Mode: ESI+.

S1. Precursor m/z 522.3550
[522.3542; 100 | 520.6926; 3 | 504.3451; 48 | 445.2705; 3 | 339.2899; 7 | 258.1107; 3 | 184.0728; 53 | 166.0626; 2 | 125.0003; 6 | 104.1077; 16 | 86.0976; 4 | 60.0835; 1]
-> Level 3: LPC 18:1 | C26H52NO7P | [M+H]+. The chain is known only by its carbons and double bonds. It comes off at 102 s.
Fragment ions: 522.3542 precursor; 504.3451 C26H51NO6P+ (loss of H2O); 445.2705 C23H42O6P+ (loss of C3H11NO); 339.2899 C21H39O3+ (loss of C5H14NO4P); 258.1107 C8H21NO6P+; 184.0728 C5H15NO4P+; 166.0626 C5H13NO3P+; 125.0003 C2H6O4P+; 104.1077 C5H14NO+; 86.0976 C5H12N+

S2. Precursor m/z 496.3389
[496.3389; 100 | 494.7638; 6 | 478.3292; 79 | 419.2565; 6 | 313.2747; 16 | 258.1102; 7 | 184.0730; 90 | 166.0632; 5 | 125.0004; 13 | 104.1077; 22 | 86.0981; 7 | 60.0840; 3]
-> lysophosphatidylcholine; LPC 16:0; C24H50NO7P; [M+H]+. Branching and the place of the chain on the backbone are not determined. It comes off at 88 s.
Fragment ions: 496.3389 precursor; 478.3292 C24H49NO6P+ (loss of H2O); 419.2565 C21H40O6P+ (loss of C3H11NO); 313.2747 C19H37O3+ (loss of C5H14NO4P); 258.1102 C8H21NO6P+; 184.0730 C5H15NO4P+; 166.0632 C5H13NO3P+; 125.0004 C2H6O4P+; 104.1077 C5H14NO+

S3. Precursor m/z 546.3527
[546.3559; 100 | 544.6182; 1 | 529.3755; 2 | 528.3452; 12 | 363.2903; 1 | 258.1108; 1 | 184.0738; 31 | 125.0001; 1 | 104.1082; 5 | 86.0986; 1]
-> Lipid: LPC 20:3 (C28H52NO7P, [M+H]+). Double-bond position and branching are not determined. It comes off at 87 s.
Fragment ions: 546.3559 precursor; 528.3452 C28H51NO6P+ (loss of H2O); 184.0738 C5H15NO4P+; 125.0001 C2H6O4P+; 104.1082 C5H14NO+

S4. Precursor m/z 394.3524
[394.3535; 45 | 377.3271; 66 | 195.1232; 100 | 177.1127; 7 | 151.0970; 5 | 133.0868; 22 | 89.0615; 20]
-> Likely formula C21H44O5 ([M+NH4]+, ion C21H48NO5+). Likely class: Organooxygen compounds. (p = 0.95). It comes off at 129 s.
Possible structures for C21H44O5 [M+NH4]+ (probability): 2-[2-[2-(2-tridecoxyethoxy)ethoxy]ethoxy]ethanol, CCCCCCCCCCCCCOCCOCCOCCOCCO 26%; 2-[2-[2-[2-(11-methyldodecoxy)ethoxy]ethoxy]ethoxy]ethanol, CC(C)CCCCCCCCCCOCCOCCOCCOCCO 3%; none of these 71%
Fragment ions: 394.3535 precursor; 377.3271 C21H45O5+ (loss of NH3); 195.1232 C8H19O5+ (loss of C13H29N); 151.0970 C6H15O4+

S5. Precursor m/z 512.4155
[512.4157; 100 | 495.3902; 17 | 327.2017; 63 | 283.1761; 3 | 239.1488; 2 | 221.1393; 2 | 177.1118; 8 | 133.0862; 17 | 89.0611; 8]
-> Likely formula C26H54O8 ([M+NH4]+, ion C26H58NO8+). (p = 0.97). It comes off at 96 s.
Possible structures for C26H54O8 [M+NH4]+ (probability): Dodecylheptaglycol, CCCCCCCCCCCCOCCOCCOCCOCCOCCOCCOCCO 18%; CCCCCCCCCCC(C)OCCOCCOCCOCCOCCOCCOCCO (in silico) 7%; CCCCCCCC(CCCC)OCCOCCOCCOCCOCCOCCOCCO 6%; none of these 69%
Fragment ions: 512.4157 precursor; 495.3902 C26H55O8+ (loss of NH3); 327.2017 C14H31O8+ (loss of C12H27N); 283.1761 C12H27O7+; 177.1118 C8H17O4+; 133.0862 C6H13O3+

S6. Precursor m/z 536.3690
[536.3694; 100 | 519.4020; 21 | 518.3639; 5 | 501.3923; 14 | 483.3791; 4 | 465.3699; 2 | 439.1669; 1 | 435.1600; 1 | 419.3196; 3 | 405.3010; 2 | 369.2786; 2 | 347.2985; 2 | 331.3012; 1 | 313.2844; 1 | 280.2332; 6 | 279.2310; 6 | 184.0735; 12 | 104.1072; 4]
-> Lipid: LPC 19:1 (C27H54NO7P, [M+H]+). Double-bond position and branching are not determined. It comes off at 130 s.
Fragment ions: 536.3694 precursor; 518.3639 C27H53NO6P+ (loss of H2O); 465.3699 C25H54O5P+ (loss of C2HNO2); 405.3010 C25H41O4+ (loss of C2H14NO3P); 279.2310 C18H31O2+; 184.0735 C5H15NO4P+; 104.1072 C5H14NO+

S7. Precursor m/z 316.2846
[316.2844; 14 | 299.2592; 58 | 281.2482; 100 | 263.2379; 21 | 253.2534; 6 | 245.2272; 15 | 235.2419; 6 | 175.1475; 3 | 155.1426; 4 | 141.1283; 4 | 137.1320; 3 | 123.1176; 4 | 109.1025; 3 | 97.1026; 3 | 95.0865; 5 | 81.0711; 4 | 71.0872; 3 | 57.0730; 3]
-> Likely formula C18H34O3 ([M+NH4]+, ion C18H38NO3+). (p = 0.98). It comes off at 66 s.
Possible structures for C18H34O3 [M+NH4]+ (probability): 10-Oxooctadecanoic acid, CCCCCCCCC(=O)CCCCCCCCC(=O)O 19%; FA 18:1+1O, CCCCCCCCC1OC1CCCCCCCC(=O)O 13%; 9-Oxooctadecanoic acid, CCCCCCCCCC(=O)CCCCCCCC(=O)O 10%; 8-oxo-octadecanoic acid, CCCCCCCCCCC(=O)CCCCCCC(=O)O 3%; 12-Oxooctadecanoic acid, CCCCCCC(=O)CCCCCCCCCCC(=O)O 3%; none of these 52%
Fragment ions: 316.2844 precursor; 299.2592 C18H35O3+ (loss of NH3); 281.2482 C18H33O2+ (loss of H2O + NH3); 263.2379 C18H31O+ (loss of 2 H2O + NH3); 253.2534 C17H33O+ (loss of CH5NO2); 245.2272 C18H29+ (loss of H9NO3); 235.2419 C17H31+ (loss of CH7NO3); 155.1426 C10H19O+ (loss of C8H19NO2); 95.0865 C7H11+

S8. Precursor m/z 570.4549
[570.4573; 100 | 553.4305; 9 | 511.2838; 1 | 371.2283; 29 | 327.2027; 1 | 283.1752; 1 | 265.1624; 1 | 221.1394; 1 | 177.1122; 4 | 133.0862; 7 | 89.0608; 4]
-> Likely formula C29H60O9 ([M+NH4]+, ion C29H64NO9+). Likely class: Organooxygen compounds. (p = 0.96). It comes off at 122 s.
Possible structures for C29H60O9 [M+NH4]+ (probability): CCCCCCCCCCCC(C)OCCOCCOCCOCCOCCOCCOCCOCCO 23%; CCCCCCCCCCCCCOCCOCCOCCOCCOCCOCCOCCOCCO 6%; CCCCCCC(CCCCCC)OCCOCCOCCOCCOCCOCCOCCOCCO (in silico) 3%; none of these 68%
Fragment ions: 570.4573 precursor; 553.4305 C29H61O9+ (loss of NH3); 371.2283 C16H35O9+ (loss of C13H29N); 327.2027 C14H31O8+; 221.1394 C10H21O5+; 177.1122 C8H17O4+; 133.0862 C6H13O3+; 89.0608 C4H9O2+

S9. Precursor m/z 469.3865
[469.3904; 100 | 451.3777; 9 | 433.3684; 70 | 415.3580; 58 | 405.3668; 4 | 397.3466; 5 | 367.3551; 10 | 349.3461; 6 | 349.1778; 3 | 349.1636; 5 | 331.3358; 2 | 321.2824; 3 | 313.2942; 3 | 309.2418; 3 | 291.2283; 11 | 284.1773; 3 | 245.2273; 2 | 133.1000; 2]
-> Likely formula C28H52O5 ([M+H]+, ion C28H53O5+). (p = 0.86). It comes off at 88 s.
Fragment ions: 469.3904 precursor; 451.3777 C28H51O4+ (loss of H2O); 433.3684 C28H49O3+ (loss of 2 H2O); 415.3580 C28H47O2+ (loss of 3 H2O); 397.3466 C28H45O+ (loss of H8O4); 367.3551 C24H47O2+ (loss of C4H6O3); 349.3461 C24H45O+ (loss of C4H8O4); 309.2418 C19H33O3+ (loss of C9H20O2)

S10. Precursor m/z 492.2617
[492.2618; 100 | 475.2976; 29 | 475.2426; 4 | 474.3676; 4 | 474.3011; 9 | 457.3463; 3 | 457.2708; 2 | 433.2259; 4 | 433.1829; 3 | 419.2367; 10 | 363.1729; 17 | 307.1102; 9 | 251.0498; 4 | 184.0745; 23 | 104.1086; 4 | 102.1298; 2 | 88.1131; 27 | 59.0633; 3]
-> No annotation. It comes off at 59 s.

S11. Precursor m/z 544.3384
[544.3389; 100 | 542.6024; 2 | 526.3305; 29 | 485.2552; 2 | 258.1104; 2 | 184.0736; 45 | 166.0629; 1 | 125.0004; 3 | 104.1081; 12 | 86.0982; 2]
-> lysophosphatidylcholine; LPC 20:4; C28H50NO7P; [M+H]+. The chain is known only by its carbons and double bonds. It comes off at 76 s.
Fragment ions: 544.3389 precursor; 526.3305 C28H49NO6P+ (loss of H2O); 258.1104 C8H21NO6P+; 184.0736 C5H15NO4P+; 125.0004 C2H6O4P+; 104.1081 C5H14NO+

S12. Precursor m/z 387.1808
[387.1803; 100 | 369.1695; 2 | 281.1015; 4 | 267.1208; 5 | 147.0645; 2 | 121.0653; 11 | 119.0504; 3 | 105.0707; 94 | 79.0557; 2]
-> Likely formula C22H26O6 ([M+H]+, ion C22H27O6+). (p = 0.91). It comes off at 28 s.
Possible structures for C22H26O6 [M+H]+ (probability): Cc1ccc(C2OC3COC(c4ccc(C)cc4)OC3C(C(O)CO)O2)cc1 51%; Cc1ccc(C2OCC(C3OC(c4ccc(C)cc4)OC3C(O)CO)O2)cc1 5%; Cc1ccc(C2OCC(C(O)C(O)C3COC(c4ccc(C)cc4)O3)O2)cc1 4%; none of these 40%
Fragment ions: 387.1803 precursor; 281.1015 C14H17O6+ (loss of C8H10); 121.0653 C8H9O+; 105.0707 C8H9+

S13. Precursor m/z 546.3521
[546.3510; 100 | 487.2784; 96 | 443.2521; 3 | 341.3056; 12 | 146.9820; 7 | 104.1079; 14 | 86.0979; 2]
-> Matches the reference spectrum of LPC 18:0: C26H54NO7P, ion [M+Na]+. It comes off at 137 s.
Fragment ions: 546.3510 precursor; 487.2784 C23H45NaO7P+ (loss of C3H9N); 443.2521 C21H41NaO6P+ (loss of C5H13NO); 341.3056 C21H41O3+; 146.9820 C2H5NaO4P+; 104.1079 C5H14NO+

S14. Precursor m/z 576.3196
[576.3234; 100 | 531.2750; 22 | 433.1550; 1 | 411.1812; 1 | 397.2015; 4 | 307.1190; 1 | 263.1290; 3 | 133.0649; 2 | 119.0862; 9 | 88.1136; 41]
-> No confident match or formula. It comes off at 122 s.

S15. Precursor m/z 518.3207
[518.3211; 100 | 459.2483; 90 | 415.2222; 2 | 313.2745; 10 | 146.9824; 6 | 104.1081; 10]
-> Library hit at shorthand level: LPC 16:0 | C24H50NO7P | [M+Na]+. Branching and the place of the chain on the backbone are not determined. It comes off at 91 s.
Fragment ions: 518.3211 precursor; 459.2483 C21H41NaO7P+ (loss of C3H9N); 313.2745 C19H37O3+; 146.9824 C2H5NaO4P+; 104.1081 C5H14NO+

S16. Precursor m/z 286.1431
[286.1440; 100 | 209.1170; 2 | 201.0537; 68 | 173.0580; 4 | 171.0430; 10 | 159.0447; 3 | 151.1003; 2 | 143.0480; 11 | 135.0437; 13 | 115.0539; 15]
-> [M+H]+ of Piperine (C17H19NO3); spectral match. O=C(C=CC=Cc1ccc2c(c1)OCO2)N1CCCCC1. It comes off at 37 s.
Fragment ions: 286.1440 precursor; 201.0537 C12H9O3+ (*C(=O)C=CC=Cc1ccc2c(c1)OCO2); 159.0447 C10H7O2+ (loss of C7H13NO); 135.0437 C8H7O2+ (loss of C9H13NO); 115.0539 C9H7+ (loss of C8H13NO3)

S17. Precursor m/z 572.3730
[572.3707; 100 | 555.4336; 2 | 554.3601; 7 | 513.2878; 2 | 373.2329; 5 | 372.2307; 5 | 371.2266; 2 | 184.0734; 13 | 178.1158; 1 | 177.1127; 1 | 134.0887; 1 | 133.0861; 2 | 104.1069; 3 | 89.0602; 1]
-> Lipid: LPC 22:4 (C30H54NO7P, [M+H]+). Double-bond position and branching are not determined. It comes off at 109 s.
Fragment ions: 572.3707 precursor; 554.3601 C30H53NO6P+ (loss of H2O); 372.2307 C19H35NO4P+; 184.0734 C5H15NO4P+; 104.1069 C5H14NO+

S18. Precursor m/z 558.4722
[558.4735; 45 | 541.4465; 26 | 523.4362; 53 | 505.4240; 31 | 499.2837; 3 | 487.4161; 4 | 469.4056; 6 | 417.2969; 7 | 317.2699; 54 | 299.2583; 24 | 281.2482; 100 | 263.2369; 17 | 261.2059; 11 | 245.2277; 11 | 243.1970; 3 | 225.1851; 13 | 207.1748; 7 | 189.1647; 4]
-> Best ion formula, uncertain: C32H64NO6+. (p = 0.89). It comes off at 115 s.
Fragment ions: 558.4735 precursor; 541.4465 C32H61O6+ (loss of NH3); 523.4362 C32H59O5+ (loss of H2O + NH3); 505.4240 C32H57O4+ (loss of 2 H2O + NH3); 469.4056 C32H53O2+ (loss of H11NO4); 317.2699 C18H37O4+; 299.2583 C18H35O3+; 281.2482 C18H33O2+; 263.2369 C18H31O+; 261.2059 C14H29O4+; 245.2277 C18H29+; 225.1851 C14H25O2+; 207.1748 C14H23O+; 189.1647 C14H21+

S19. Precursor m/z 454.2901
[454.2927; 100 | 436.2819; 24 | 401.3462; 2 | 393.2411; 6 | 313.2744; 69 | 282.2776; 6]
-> Level 3: LPE 16:0 | C21H44NO7P | [M+H]+. The spectrum gives chain length, not branching or attachment site. It comes off at 98 s.
Fragment ions: 454.2927 precursor; 436.2819 C21H43NO6P+ (loss of H2O); 393.2411 C19H38O6P+ (loss of C2H7NO); 313.2744 C19H37O3+ (loss of C2H8NO4P); 282.2776 C18H36NO+ (loss of C3H9O6P)

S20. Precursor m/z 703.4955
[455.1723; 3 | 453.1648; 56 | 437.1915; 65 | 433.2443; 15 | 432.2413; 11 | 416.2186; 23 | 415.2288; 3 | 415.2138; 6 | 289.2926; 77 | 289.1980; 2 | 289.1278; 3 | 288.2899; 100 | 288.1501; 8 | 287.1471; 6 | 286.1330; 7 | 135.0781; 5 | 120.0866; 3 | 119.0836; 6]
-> Unassigned. It comes off at 39 s.

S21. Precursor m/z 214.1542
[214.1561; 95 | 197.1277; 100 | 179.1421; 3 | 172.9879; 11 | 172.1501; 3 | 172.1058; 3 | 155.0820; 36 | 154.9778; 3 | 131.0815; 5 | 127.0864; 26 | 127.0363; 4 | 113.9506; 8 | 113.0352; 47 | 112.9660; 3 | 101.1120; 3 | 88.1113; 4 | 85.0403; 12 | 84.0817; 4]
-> Best ion formula, uncertain: C10H20N3O2+. (p = 0.74). It comes off at 9 s.
Fragment ions: 214.1561 precursor; 197.1277 C10H17N2O2+ (loss of NH3); 155.0820 C7H11N2O2+ (loss of C3H9N); 131.0815 C5H11N2O2+ (loss of C5H9N); 127.0864 C6H11N2O+ (loss of C4H9NO); 113.0352 C4H5N2O2+ (loss of C6H15N); 85.0403 C3H5N2O+ (loss of C7H15NO)

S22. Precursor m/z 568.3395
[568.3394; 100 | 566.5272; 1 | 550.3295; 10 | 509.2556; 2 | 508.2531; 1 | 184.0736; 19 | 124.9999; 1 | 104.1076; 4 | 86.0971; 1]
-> Level 3: LPC 22:6 | C30H50NO7P | [M+H]+. It comes off at 76 s.
Fragment ions: 568.3394 precursor; 550.3295 C30H49NO6P+ (loss of H2O); 184.0736 C5H15NO4P+; 124.9999 C2H6O4P+; 104.1076 C5H14NO+

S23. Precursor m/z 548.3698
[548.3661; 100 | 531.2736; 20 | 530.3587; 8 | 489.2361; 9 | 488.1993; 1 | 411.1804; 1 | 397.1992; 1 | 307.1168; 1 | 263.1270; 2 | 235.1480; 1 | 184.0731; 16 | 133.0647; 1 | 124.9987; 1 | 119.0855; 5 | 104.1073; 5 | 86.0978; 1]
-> Lipid: LPC 20:2 (C28H54NO7P, [M+H]+). It comes off at 112 s.
Fragment ions: 548.3661 precursor; 530.3587 C28H53NO6P+ (loss of H2O); 263.1270 C15H19O4+; 184.0731 C5H15NO4P+; 133.0647 C9H9O+; 119.0855 C9H11+; 104.1073 C5H14NO+

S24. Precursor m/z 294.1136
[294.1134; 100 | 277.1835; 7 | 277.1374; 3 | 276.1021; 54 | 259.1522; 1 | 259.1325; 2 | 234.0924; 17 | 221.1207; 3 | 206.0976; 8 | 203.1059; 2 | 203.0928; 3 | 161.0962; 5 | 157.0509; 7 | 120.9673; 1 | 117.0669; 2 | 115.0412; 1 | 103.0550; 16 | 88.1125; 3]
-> Formula C18H15NO3, ion [M+H]+. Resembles oxaprozin (O=C(O)CCc1nc(-c2ccccc2)c(-c2ccccc2)o1) but not peak for peak; possibly an isomer. It comes off at 28 s.
Fragment ions: 294.1134 precursor; 276.1021 C18H14NO2+ (loss of H2O); 234.0924 C16H12NO+ (loss of C2H4O2); 206.0976 C15H12N+ (loss of C3H4O3); 103.0550 C8H7+ (loss of C10H9NO3)

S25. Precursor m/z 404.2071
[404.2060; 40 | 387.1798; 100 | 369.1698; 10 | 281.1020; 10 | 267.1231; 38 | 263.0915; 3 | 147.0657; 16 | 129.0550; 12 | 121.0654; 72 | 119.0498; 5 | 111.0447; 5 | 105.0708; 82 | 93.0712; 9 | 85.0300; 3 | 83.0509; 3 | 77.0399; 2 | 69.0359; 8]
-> Likely formula C22H26O6 ([M+NH4]+, ion C22H30NO6+). (p = 0.99). It comes off at 28 s.
Possible structures for C22H26O6 [M+NH4]+ (probability): Cc1ccc(C2OC3COC(c4ccc(C)cc4)OC3C(C(O)CO)O2)cc1 47%; Cc1cccc(C2OC3COC(c4cccc(C)c4)OC3C(C(O)CO)O2)c1 6%; Cc1ccccc1C1OC2COC(c3ccccc3C)OC2C(C(O)CO)O1 5%; Cc1ccc(C2OCC(C3OC(c4ccc(C)cc4)OC3C(O)CO)O2)cc1 4%; none of these 38%
Fragment ions: 404.2060 precursor; 387.1798 C22H27O6+ (loss of NH3); 369.1698 C22H25O5+ (loss of H2O + NH3); 281.1020 C14H17O6+ (loss of C8H13N); 267.1231 C14H19O5+ (loss of C8H11NO); 147.0657 C6H11O4+; 129.0550 C6H9O3+; 121.0654 C8H9O+; 119.0498 C8H7O+; 111.0447 C6H7O2+; 105.0708 C8H9+

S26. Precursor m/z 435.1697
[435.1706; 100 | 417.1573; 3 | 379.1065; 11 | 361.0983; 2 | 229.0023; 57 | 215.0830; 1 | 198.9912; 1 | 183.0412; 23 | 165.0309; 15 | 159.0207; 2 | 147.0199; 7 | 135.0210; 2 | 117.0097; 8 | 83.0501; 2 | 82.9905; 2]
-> Likely formula C19H32O7P2 ([M+H]+, ion C19H33O7P2+). (p = 0.95). It comes off at 114 s.
Possible structures for C19H32O7P2 [M+H]+ (probability): CC(C)(C)c1ccc(OP2OCC(CO)(COP(O)O)CO2)c(C(C)(C)C)c1 (in silico) 20%; none of these 80%
Fragment ions: 435.1706 precursor; 417.1573 C19H31O6P2+ (loss of H2O); 379.1065 C15H25O7P2+ (loss of C4H8); 229.0023 C5H11O6P2+; 165.0309 C5H10O4P+; 159.0207 C6H8O3P+; 147.0199 C5H8O3P+

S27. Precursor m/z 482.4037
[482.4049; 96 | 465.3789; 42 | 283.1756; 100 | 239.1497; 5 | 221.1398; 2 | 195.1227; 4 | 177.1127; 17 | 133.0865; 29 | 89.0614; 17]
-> Likely formula C25H52O7 ([M+NH4]+, ion C25H56NO7+). (p = 0.94). It comes off at 124 s.
Possible structures for C25H52O7 [M+NH4]+ (probability): CCCCCCCCCCCCCOCCOCCOCCOCCOCCOCCO 22%; CCCCCCCCCCCC(C)OCCOCCOCCOCCOCCOCCO (in silico) 10%; none of these 68%
Fragment ions: 482.4049 precursor; 465.3789 C25H53O7+ (loss of NH3); 283.1756 C12H27O7+ (loss of C13H29N); 239.1497 C10H23O6+

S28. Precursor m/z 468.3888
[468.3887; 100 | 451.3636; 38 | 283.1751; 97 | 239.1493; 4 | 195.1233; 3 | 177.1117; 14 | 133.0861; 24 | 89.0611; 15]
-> Likely formula C24H50O7 ([M+NH4]+, ion C24H54NO7+). (p = 0.98). It comes off at 102 s.
Possible structures for C24H50O7 [M+NH4]+ (probability): Hexaethylene glycol monododecyl ether, CCCCCCCCCCCCOCCOCCOCCOCCOCCOCCO 45%; CCCCCCCCCCC(C)OCCOCCOCCOCCOCCOCCO (in silico) 4%; CCCCCCCC(CCCC)OCCOCCOCCOCCOCCOCCO 3%; none of these 48%
Fragment ions: 468.3887 precursor; 451.3636 C24H51O7+ (loss of NH3); 283.1751 C12H27O7+ (loss of C12H27N); 239.1493 C10H23O6+

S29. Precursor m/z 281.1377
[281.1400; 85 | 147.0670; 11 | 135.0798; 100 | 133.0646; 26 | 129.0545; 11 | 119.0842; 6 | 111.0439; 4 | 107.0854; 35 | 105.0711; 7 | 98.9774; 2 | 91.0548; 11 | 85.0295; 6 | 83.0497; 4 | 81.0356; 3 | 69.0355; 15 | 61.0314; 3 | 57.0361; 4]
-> The ion is C15H21O5+. (p = 0.99). It comes off at 40 s.
Fragment ions: 281.1400 precursor; 135.0798 C9H11O+ (loss of C6H10O4); 133.0646 C9H9O+ (loss of C6H12O4); 129.0545 C6H9O3+ (loss of C9H12O2); 111.0439 C6H7O2+ (loss of C9H14O3); 107.0854 C8H11+ (loss of C7H10O5); 105.0711 C8H9+ (loss of C7H12O5); 91.0548 C7H7+ (loss of C8H14O5); 85.0295 C4H5O2+ (loss of C11H16O3); 83.0497 C5H7O+ (loss of C10H14O4)

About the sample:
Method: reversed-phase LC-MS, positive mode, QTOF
Run type: pooled QC
Title: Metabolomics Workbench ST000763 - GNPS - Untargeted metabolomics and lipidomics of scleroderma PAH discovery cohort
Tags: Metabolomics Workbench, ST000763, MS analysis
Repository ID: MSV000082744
